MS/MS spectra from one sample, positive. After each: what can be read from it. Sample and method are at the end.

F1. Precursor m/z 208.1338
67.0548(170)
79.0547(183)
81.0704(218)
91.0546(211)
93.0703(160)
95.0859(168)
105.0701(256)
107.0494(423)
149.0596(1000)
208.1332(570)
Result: Ion formula C12H18NO2+; adduct and structure open. RT 16 s.
Assigned peaks: m/z 208.1332 C12H18NO2+ (precursor) | m/z 149.0596 C9H9O2+ | m/z 107.0494 C7H7O+ | m/z 105.0701 C8H9+ | m/z 95.0859 C7H11+ | m/z 93.0703 C7H9+ | m/z 91.0546 C7H7+ | m/z 81.0704 C6H9+ | m/z 79.0547 C6H7+ | m/z 67.0548 C5H7+

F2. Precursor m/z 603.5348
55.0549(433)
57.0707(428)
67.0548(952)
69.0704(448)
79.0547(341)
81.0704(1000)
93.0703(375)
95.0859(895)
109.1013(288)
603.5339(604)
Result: Ion C39H71O4+, likely [M+H-H2O]+ of C39H72O5; structure open. Class: Glycerolipids. RT 10 s.
Assigned peaks: m/z 603.5339 C39H71O4+ (precursor) | m/z 109.1013 C8H13+ | m/z 95.0859 C7H11+ | m/z 93.0703 C7H9+ | m/z 81.0704 C6H9+ | m/z 79.0547 C6H7+ | m/z 69.0704 C5H9+ | m/z 67.0548 C5H7+ | m/z 57.0707 C4H9+ | m/z 55.0549 C4H7+

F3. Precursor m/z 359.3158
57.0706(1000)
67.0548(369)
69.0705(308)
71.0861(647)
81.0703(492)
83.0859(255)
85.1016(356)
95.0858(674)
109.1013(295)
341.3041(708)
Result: Ion C21H43O4+, likely [M+H]+ of C21H42O4; structure open. RT 12 s.
Assigned peaks: m/z 109.1013 C8H13+ | m/z 95.0858 C7H11+ | m/z 85.1016 C6H13+ | m/z 83.0859 C6H11+ | m/z 81.0703 C6H9+ | m/z 71.0861 C5H11+ | m/z 69.0705 C5H9+ | m/z 67.0548 C5H7+ | m/z 57.0706 C4H9+

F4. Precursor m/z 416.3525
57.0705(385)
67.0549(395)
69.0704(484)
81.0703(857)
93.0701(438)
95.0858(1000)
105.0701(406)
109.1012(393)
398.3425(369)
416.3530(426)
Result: Ion formula C27H46NO2+; adduct and structure open. RT 7 s.
Assigned peaks: m/z 416.3530 C27H46NO2+ (precursor) | m/z 398.3425 C27H44NO+ | m/z 109.1012 C8H13+ | m/z 105.0701 C8H9+ | m/z 95.0858 C7H11+ | m/z 93.0701 C7H9+ | m/z 81.0703 C6H9+ | m/z 69.0704 C5H9+ | m/z 67.0549 C5H7+ | m/z 57.0705 C4H9+

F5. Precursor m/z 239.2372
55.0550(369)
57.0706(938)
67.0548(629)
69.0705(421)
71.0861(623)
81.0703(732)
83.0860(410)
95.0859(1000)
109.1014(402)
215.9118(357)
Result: Ion formula C16H31O+; adduct and structure open. RT 13 s.
Assigned peaks: m/z 109.1014 C8H13+ | m/z 95.0859 C7H11+ | m/z 83.0860 C6H11+ | m/z 81.0703 C6H9+ | m/z 71.0861 C5H11+ | m/z 69.0705 C5H9+ | m/z 67.0548 C5H7+ | m/z 57.0706 C4H9+ | m/z 55.0550 C4H7+
Possible structures (probability): hexadec-1-yn-3-ol, C#CC(O)CCCCCCCCCCCCC as [M+H]+ (0.08) | Palmitic acid, CCCCCCCCCCCCCCCC(=O)O as [M+H-H2O]+ (0.06) | other (0.86)

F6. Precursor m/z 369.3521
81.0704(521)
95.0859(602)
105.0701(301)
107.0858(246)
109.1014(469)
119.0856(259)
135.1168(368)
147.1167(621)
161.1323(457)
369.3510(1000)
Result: Ion formula C27H45+; adduct and structure open. Class: Steroids and steroid derivatives. RT 22 s.
Assigned peaks: m/z 369.3510 C27H45+ (precursor) | m/z 161.1323 C12H17+ | m/z 147.1167 C11H15+ | m/z 135.1168 C10H15+ | m/z 119.0856 C9H11+ | m/z 109.1014 C8H13+ | m/z 107.0858 C8H11+ | m/z 105.0701 C8H9+ | m/z 95.0859 C7H11+ | m/z 81.0704 C6H9+

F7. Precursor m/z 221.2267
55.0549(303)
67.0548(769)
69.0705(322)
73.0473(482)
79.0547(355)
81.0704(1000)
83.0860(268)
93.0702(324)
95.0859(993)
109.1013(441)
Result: Ion formula C16H29+; adduct and structure open. RT 8 s.
Assigned peaks: m/z 109.1013 C8H13+ | m/z 95.0859 C7H11+ | m/z 93.0702 C7H9+ | m/z 83.0860 C6H11+ | m/z 81.0704 C6H9+ | m/z 79.0547 C6H7+ | m/z 69.0705 C5H9+ | m/z 67.0548 C5H7+ | m/z 55.0549 C4H7+

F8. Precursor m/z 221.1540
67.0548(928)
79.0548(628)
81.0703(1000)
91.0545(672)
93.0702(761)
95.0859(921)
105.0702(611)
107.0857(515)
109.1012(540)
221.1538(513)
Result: Ion formula C14H21O2+; adduct and structure open. RT 22 s.
Assigned peaks: m/z 221.1538 C14H21O2+ (precursor) | m/z 109.1012 C8H13+ | m/z 107.0857 C8H11+ | m/z 105.0702 C8H9+ | m/z 95.0859 C7H11+ | m/z 93.0702 C7H9+ | m/z 91.0545 C7H7+ | m/z 81.0703 C6H9+ | m/z 79.0548 C6H7+ | m/z 67.0548 C5H7+

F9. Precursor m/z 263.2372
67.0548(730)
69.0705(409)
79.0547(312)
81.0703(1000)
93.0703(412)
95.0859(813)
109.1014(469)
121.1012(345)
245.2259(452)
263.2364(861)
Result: Ion formula C18H31O+; adduct and structure open. Class: Fatty Acyls. RT 27 s.
Assigned peaks: m/z 263.2364 C18H31O+ (precursor) | m/z 121.1012 C9H13+ | m/z 109.1014 C8H13+ | m/z 95.0859 C7H11+ | m/z 93.0703 C7H9+ | m/z 81.0703 C6H9+ | m/z 79.0547 C6H7+ | m/z 69.0705 C5H9+ | m/z 67.0548 C5H7+

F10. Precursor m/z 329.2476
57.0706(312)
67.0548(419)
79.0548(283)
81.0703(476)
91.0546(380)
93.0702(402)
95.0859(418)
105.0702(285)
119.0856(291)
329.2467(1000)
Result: Ion formula C22H33O2+; adduct and structure open. RT 12 s.
Assigned peaks: m/z 329.2467 C22H33O2+ (precursor) | m/z 119.0856 C9H11+ | m/z 105.0702 C8H9+ | m/z 95.0859 C7H11+ | m/z 93.0702 C7H9+ | m/z 91.0546 C7H7+ | m/z 81.0703 C6H9+ | m/z 79.0548 C6H7+ | m/z 67.0548 C5H7+ | m/z 57.0706 C4H9+

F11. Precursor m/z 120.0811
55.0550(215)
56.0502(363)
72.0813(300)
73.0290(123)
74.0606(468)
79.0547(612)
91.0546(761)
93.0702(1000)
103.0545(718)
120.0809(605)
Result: Ion formula C8H10N+; adduct and structure open. RT 5 s.
Assigned peaks: m/z 120.0809 C8H10N+ (precursor) | m/z 103.0545 C8H7+ | m/z 93.0702 C7H9+ | m/z 91.0546 C7H7+ | m/z 79.0547 C6H7+ | m/z 56.0502 C3H6N+ | m/z 55.0550 C4H7+

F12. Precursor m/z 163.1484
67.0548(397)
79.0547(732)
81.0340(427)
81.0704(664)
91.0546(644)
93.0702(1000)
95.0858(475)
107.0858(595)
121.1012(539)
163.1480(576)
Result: Ion formula C12H19+; adduct and structure open. RT 5 s.
Assigned peaks: m/z 163.1480 C12H19+ (precursor) | m/z 121.1012 C9H13+ | m/z 107.0858 C8H11+ | m/z 95.0858 C7H11+ | m/z 93.0702 C7H9+ | m/z 91.0546 C7H7+ | m/z 81.0704 C6H9+ | m/z 79.0547 C6H7+ | m/z 67.0548 C5H7+

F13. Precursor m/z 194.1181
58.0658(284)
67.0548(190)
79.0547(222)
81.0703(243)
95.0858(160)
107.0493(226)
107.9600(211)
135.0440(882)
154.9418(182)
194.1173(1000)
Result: Ion formula C11H16NO2+; adduct and structure open. RT 27 s.
Assigned peaks: m/z 194.1173 C11H16NO2+ (precursor) | m/z 135.0440 C8H7O2+ | m/z 107.0493 C7H7O+ | m/z 95.0858 C7H11+ | m/z 81.0703 C6H9+ | m/z 79.0547 C6H7+ | m/z 67.0548 C5H7+ | m/z 58.0658 C3H8N+
Possible structures for C11H16NO2 [M]+ (probability): (4-carboxyphenyl)methyl-trimethylazanium, C[N+](C)(C)Cc1ccc(C(=O)O)cc1 (0.13) | other (0.87)

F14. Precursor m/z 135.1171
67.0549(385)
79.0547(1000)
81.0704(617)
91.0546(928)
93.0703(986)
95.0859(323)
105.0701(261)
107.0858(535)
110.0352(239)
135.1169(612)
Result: Ion formula C10H15+; adduct and structure open. RT 4 s.
Assigned peaks: m/z 135.1169 C10H15+ (precursor) | m/z 107.0858 C8H11+ | m/z 105.0701 C8H9+ | m/z 95.0859 C7H11+ | m/z 93.0703 C7H9+ | m/z 91.0546 C7H7+ | m/z 81.0704 C6H9+ | m/z 79.0547 C6H7+ | m/z 67.0549 C5H7+

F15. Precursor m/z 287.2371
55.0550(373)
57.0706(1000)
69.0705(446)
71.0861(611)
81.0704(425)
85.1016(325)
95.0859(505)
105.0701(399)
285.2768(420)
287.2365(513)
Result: Ion formula C20H31O+; adduct and structure open. Possibly formed in the source. RT 7 s.
Assigned peaks: m/z 287.2365 C20H31O+ (precursor) | m/z 105.0701 C8H9+ | m/z 95.0859 C7H11+ | m/z 85.1016 C6H13+ | m/z 81.0704 C6H9+ | m/z 71.0861 C5H11+ | m/z 69.0705 C5H9+ | m/z 57.0706 C4H9+ | m/z 55.0550 C4H7+

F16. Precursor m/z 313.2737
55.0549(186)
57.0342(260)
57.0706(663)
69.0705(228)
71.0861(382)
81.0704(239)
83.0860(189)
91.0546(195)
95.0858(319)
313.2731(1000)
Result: Ion formula C19H37O3+; adduct and structure open. Class: Glycerolipids. RT 4 s.
Assigned peaks: m/z 313.2731 C19H37O3+ (precursor) | m/z 95.0858 C7H11+ | m/z 91.0546 C7H7+ | m/z 83.0860 C6H11+ | m/z 81.0704 C6H9+ | m/z 71.0861 C5H11+ | m/z 69.0705 C5H9+ | m/z 57.0706 C4H9+ | m/z 57.0342 C3H5O+ | m/z 55.0549 C4H7+

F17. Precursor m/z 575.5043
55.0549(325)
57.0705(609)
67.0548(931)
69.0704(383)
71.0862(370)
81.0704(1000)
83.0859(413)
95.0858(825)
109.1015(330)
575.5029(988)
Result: Ion C37H67O4+, likely [M+H-H2O]+ of C37H68O5; structure open. Class: Glycerolipids. RT 10 s.
Assigned peaks: m/z 575.5029 C37H67O4+ (precursor) | m/z 109.1015 C8H13+ | m/z 95.0858 C7H11+ | m/z 83.0859 C6H11+ | m/z 81.0704 C6H9+ | m/z 71.0862 C5H11+ | m/z 69.0704 C5H9+ | m/z 67.0548 C5H7+ | m/z 57.0705 C4H9+ | m/z 55.0549 C4H7+

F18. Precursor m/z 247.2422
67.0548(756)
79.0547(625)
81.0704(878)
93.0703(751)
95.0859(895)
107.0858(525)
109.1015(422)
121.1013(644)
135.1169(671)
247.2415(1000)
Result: Ion formula C18H31+; adduct and structure open. RT 8 s.
Assigned peaks: m/z 247.2415 C18H31+ (precursor) | m/z 135.1169 C10H15+ | m/z 121.1013 C9H13+ | m/z 109.1015 C8H13+ | m/z 107.0858 C8H11+ | m/z 95.0859 C7H11+ | m/z 93.0703 C7H9+ | m/z 81.0704 C6H9+ | m/z 79.0547 C6H7+ | m/z 67.0548 C5H7+

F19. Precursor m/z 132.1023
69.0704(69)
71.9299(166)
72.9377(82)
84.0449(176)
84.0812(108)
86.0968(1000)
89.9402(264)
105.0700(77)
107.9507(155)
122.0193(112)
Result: Ion C6H14NO2+, likely [M+H]+ of C6H13NO2; structure open. Class: Carboxylic acids and derivatives. RT 14 s.
Assigned peaks: m/z 86.0968 C5H12N+ | m/z 84.0812 C5H10N+ | m/z 84.0449 C4H6NO+ | m/z 69.0704 C5H9+
Possible structures for C6H13NO2 [M+H]+ (probability): Leucine, CC(C)CC(N)C(=O)O (0.19) | Isoleucine, CCC(C)C(N)C(=O)O (0.13) | other (0.68)

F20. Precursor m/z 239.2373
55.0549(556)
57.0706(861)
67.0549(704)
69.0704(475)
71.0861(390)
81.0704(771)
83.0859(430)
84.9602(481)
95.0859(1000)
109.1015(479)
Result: Ion formula C16H31O+; adduct and structure open. RT 53 s.
Assigned peaks: m/z 109.1015 C8H13+ | m/z 95.0859 C7H11+ | m/z 83.0859 C6H11+ | m/z 81.0704 C6H9+ | m/z 71.0861 C5H11+ | m/z 69.0704 C5H9+ | m/z 67.0549 C5H7+ | m/z 57.0706 C4H9+ | m/z 55.0549 C4H7+
Possible structures (probability): hexadec-1-yn-3-ol, C#CC(O)CCCCCCCCCCCCC as [M+H]+ (0.08) | Palmitic acid, CCCCCCCCCCCCCCCC(=O)O as [M+H-H2O]+ (0.06) | other (0.86)

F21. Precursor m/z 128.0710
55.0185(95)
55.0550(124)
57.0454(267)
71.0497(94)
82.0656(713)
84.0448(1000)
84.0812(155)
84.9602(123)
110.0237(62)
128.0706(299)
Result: Ion formula C6H10NO2+; adduct and structure open. RT 38 s.
Assigned peaks: m/z 128.0706 C6H10NO2+ (precursor) | m/z 84.0812 C5H10N+ | m/z 84.0448 C4H6NO+ | m/z 82.0656 C5H8N+ | m/z 71.0497 C4H7O+ | m/z 55.0550 C4H7+ | m/z 55.0185 C3H3O+

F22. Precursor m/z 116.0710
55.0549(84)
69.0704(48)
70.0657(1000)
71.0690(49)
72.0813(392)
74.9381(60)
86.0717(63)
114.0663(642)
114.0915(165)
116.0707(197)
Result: Ion C5H10NO2+, likely [M+H]+ of C5H9NO2; structure open. Class: Carboxylic acids and derivatives. RT 27 s.
Assigned peaks: m/z 116.0707 C5H10NO2+ (precursor) | m/z 72.0813 C4H10N+ | m/z 70.0657 C4H8N+ | m/z 55.0549 C4H7+
Possible structures for C5H9NO2 [M+H]+ (probability): Proline, O=C(O)C1CCCN1 (0.33) | 2-imino-3-methylbutanoic acid, CC(C)C(=N)C(=O)O (0.04) | 2-(prop-1-enylamino)acetic acid, CC=CNCC(=O)O (0.03) | other (0.60)

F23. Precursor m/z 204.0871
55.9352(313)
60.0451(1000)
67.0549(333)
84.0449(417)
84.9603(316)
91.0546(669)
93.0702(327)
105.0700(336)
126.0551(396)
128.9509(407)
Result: Ion formula probably C8H14NO5+. RT 39 s.
Assigned peaks: m/z 126.0551 C6H8NO2+ | m/z 93.0702 C7H9+ | m/z 91.0546 C7H7+ | m/z 84.0449 C4H6NO+ | m/z 67.0549 C5H7+ | m/z 60.0451 C2H6NO+

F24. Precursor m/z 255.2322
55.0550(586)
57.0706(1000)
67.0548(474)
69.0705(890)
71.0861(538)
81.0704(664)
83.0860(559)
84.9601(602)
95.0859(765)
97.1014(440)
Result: Ion formula C16H31O2+; adduct and structure open. Class: Fatty Acyls. RT 44 s.
Assigned peaks: m/z 97.1014 C7H13+ | m/z 95.0859 C7H11+ | m/z 83.0860 C6H11+ | m/z 81.0704 C6H9+ | m/z 71.0861 C5H11+ | m/z 69.0705 C5H9+ | m/z 67.0548 C5H7+ | m/z 57.0706 C4H9+ | m/z 55.0550 C4H7+

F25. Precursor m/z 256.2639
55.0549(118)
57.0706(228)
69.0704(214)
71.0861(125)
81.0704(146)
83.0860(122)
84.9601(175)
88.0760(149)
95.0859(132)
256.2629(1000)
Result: Ion formula C16H34NO+; adduct and structure open. RT 18 s.
Assigned peaks: m/z 256.2629 C16H34NO+ (precursor) | m/z 95.0859 C7H11+ | m/z 83.0860 C6H11+ | m/z 81.0704 C6H9+ | m/z 71.0861 C5H11+ | m/z 69.0704 C5H9+ | m/z 57.0706 C4H9+ | m/z 55.0549 C4H7+

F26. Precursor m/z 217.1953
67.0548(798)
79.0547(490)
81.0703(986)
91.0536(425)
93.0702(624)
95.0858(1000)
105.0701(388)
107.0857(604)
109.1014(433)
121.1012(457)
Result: Ion formula C16H25+; adduct and structure open. RT 9 s.
Assigned peaks: m/z 121.1012 C9H13+ | m/z 109.1014 C8H13+ | m/z 107.0857 C8H11+ | m/z 105.0701 C8H9+ | m/z 95.0858 C7H11+ | m/z 93.0702 C7H9+ | m/z 91.0536 C7H7+ | m/z 81.0703 C6H9+ | m/z 79.0547 C6H7+ | m/z 67.0548 C5H7+

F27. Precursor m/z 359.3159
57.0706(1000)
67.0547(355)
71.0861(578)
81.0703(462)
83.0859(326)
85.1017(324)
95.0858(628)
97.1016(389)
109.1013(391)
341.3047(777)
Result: Ion C21H43O4+, likely [M+H]+ of C21H42O4; structure open. Class: Glycerolipids. RT 34 s.
Assigned peaks: m/z 109.1013 C8H13+ | m/z 97.1016 C7H13+ | m/z 95.0858 C7H11+ | m/z 85.1017 C6H13+ | m/z 83.0859 C6H11+ | m/z 81.0703 C6H9+ | m/z 71.0861 C5H11+ | m/z 67.0547 C5H7+ | m/z 57.0706 C4H9+

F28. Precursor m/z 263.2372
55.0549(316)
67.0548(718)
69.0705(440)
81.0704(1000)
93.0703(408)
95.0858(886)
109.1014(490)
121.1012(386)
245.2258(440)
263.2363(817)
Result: Ion formula C18H31O+; adduct and structure open. RT 6 s.
Assigned peaks: m/z 263.2363 C18H31O+ (precursor) | m/z 121.1012 C9H13+ | m/z 109.1014 C8H13+ | m/z 95.0858 C7H11+ | m/z 93.0703 C7H9+ | m/z 81.0704 C6H9+ | m/z 69.0705 C5H9+ | m/z 67.0548 C5H7+ | m/z 55.0549 C4H7+

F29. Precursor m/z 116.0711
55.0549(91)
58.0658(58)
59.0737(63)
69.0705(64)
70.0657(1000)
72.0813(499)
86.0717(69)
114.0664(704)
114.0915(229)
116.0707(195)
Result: Ion C5H10NO2+, likely [M+H]+ of C5H9NO2; structure open. Class: Carboxylic acids and derivatives. RT 50 s.
Assigned peaks: m/z 116.0707 C5H10NO2+ (precursor) | m/z 72.0813 C4H10N+ | m/z 70.0657 C4H8N+ | m/z 58.0658 C3H8N+ | m/z 55.0549 C4H7+
Possible structures for C5H9NO2 [M+H]+ (probability): Proline, O=C(O)C1CCCN1 (0.33) | 2-imino-3-methylbutanoic acid, CC(C)C(=N)C(=O)O (0.04) | 2-(prop-1-enylamino)acetic acid, CC=CNCC(=O)O (0.03) | other (0.60)

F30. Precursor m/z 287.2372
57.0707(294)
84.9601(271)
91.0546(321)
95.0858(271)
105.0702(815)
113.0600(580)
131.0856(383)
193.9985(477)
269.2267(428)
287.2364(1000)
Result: Ion formula C20H31O+; adduct and structure open. RT 42 s.
Assigned peaks: m/z 287.2364 C20H31O+ (precursor) | m/z 269.2267 C20H29+ | m/z 131.0856 C10H11+ | m/z 105.0702 C8H9+ | m/z 95.0858 C7H11+ | m/z 91.0546 C7H7+ | m/z 57.0707 C4H9+

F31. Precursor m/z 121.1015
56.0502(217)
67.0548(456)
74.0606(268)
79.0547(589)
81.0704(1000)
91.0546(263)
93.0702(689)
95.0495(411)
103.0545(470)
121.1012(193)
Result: Ion formula C9H13+; adduct and structure open. RT 11 s.
Assigned peaks: m/z 121.1012 C9H13+ (precursor) | m/z 93.0702 C7H9+ | m/z 91.0546 C7H7+ | m/z 81.0704 C6H9+ | m/z 79.0547 C6H7+ | m/z 67.0548 C5H7+

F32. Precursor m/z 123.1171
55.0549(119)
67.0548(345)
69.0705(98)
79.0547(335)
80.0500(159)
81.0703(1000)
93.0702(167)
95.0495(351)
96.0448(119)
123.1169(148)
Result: Ion formula C9H15+; adduct and structure open. RT 3 s.
Assigned peaks: m/z 123.1169 C9H15+ (precursor) | m/z 93.0702 C7H9+ | m/z 81.0703 C6H9+ | m/z 79.0547 C6H7+ | m/z 69.0705 C5H9+ | m/z 67.0548 C5H7+ | m/z 55.0549 C4H7+

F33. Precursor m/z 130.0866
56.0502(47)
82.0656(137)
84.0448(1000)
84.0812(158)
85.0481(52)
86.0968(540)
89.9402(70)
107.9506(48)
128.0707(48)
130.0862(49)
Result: Ion formula C6H12NO2+; adduct and structure open. RT 41 s.
Assigned peaks: m/z 130.0862 C6H12NO2+ (precursor) | m/z 86.0968 C5H12N+ | m/z 84.0812 C5H10N+ | m/z 84.0448 C4H6NO+ | m/z 82.0656 C5H8N+ | m/z 56.0502 C3H6N+

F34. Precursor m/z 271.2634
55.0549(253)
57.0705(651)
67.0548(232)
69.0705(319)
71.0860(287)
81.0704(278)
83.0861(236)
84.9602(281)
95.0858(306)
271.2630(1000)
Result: Ion C17H35O2+, likely [M+H]+ of C17H34O2; structure open. Class: Fatty Acyls. RT 35 s.
Assigned peaks: m/z 271.2630 C17H35O2+ (precursor) | m/z 95.0858 C7H11+ | m/z 83.0861 C6H11+ | m/z 81.0704 C6H9+ | m/z 71.0860 C5H11+ | m/z 69.0705 C5H9+ | m/z 67.0548 C5H7+ | m/z 57.0705 C4H9+ | m/z 55.0549 C4H7+

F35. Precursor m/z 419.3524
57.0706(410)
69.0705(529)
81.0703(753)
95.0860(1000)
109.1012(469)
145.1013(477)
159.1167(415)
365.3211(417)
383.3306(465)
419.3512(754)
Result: Ion C27H47O3+, likely [M+H]+ of C27H46O3; structure open. Class: Steroids and steroid derivatives. RT 8 s.
Assigned peaks: m/z 419.3512 C27H47O3+ (precursor) | m/z 383.3306 C27H43O+ | m/z 365.3211 C27H41+ | m/z 159.1167 C12H15+ | m/z 145.1013 C11H13+ | m/z 109.1012 C8H13+ | m/z 95.0860 C7H11+ | m/z 81.0703 C6H9+ | m/z 69.0705 C5H9+ | m/z 57.0706 C4H9+
Possible structures for C27H46O3 [M+H]+ (probability): 7alpha,25-dihydroxycholesterol, CC(CCCC(C)(C)O)C1CCC2C3C(O)C=C4CC(O)CCC4(C)C3CCC12C (0.12) | cholestan-6-oxo-3,5-diol (LMST01010126), CC(C)CCCC(C)C1CCC2C3CC(=O)C4(O)CC(O)CCC4(C)C3CCC12C (0.11) | CC(C)CCCC(C)C1CCC2C3C=CC4(OO)CC(O)CCC4(C)C3CCC12C (0.05) | cholest-5-ene-3beta,7alpha,26-triol, CC(CO)CCCC(C)C1CCC2C3C(O)C=C4CC(O)CCC4(C)C3CCC12C (0.05) | CC(C)CCCC(C)C1CCC2C3C(O)C=C4CC(O)C(O)CC4(C)C3CCC12C (0.05) | other (0.62)

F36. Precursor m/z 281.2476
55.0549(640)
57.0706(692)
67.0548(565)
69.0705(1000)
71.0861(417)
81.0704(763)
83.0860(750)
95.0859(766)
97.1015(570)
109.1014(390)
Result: Ion formula C18H33O2+; adduct and structure open. Class: Fatty Acyls. RT 11 s.
Assigned peaks: m/z 109.1014 C8H13+ | m/z 97.1015 C7H13+ | m/z 95.0859 C7H11+ | m/z 83.0860 C6H11+ | m/z 81.0704 C6H9+ | m/z 71.0861 C5H11+ | m/z 69.0705 C5H9+ | m/z 67.0548 C5H7+ | m/z 57.0706 C4H9+ | m/z 55.0549 C4H7+

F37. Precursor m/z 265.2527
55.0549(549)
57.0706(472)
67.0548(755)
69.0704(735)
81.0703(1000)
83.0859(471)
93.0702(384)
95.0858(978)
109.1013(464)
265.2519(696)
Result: Ion formula C18H33O+; adduct and structure open. Class: Fatty Acyls. RT 3 s.
Assigned peaks: m/z 265.2519 C18H33O+ (precursor) | m/z 109.1013 C8H13+ | m/z 95.0858 C7H11+ | m/z 93.0702 C7H9+ | m/z 83.0859 C6H11+ | m/z 81.0703 C6H9+ | m/z 69.0704 C5H9+ | m/z 67.0548 C5H7+ | m/z 57.0706 C4H9+ | m/z 55.0549 C4H7+

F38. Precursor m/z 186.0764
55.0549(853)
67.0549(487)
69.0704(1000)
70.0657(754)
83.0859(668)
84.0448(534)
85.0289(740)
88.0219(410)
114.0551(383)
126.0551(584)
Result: Ion formula C8H12NO4+; adduct and structure open. RT 8 s.
Assigned peaks: m/z 126.0551 C6H8NO2+ | m/z 114.0551 C5H8NO2+ | m/z 85.0289 C4H5O2+ | m/z 84.0448 C4H6NO+ | m/z 83.0859 C6H11+ | m/z 70.0657 C4H8N+ | m/z 69.0704 C5H9+ | m/z 67.0549 C5H7+ | m/z 55.0549 C4H7+

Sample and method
Acquired on: Q Exactive Plus
This injection: run type: blank; method: C8 reverse phase, positive mode ddMS2, Q Exactive Plus
Dataset: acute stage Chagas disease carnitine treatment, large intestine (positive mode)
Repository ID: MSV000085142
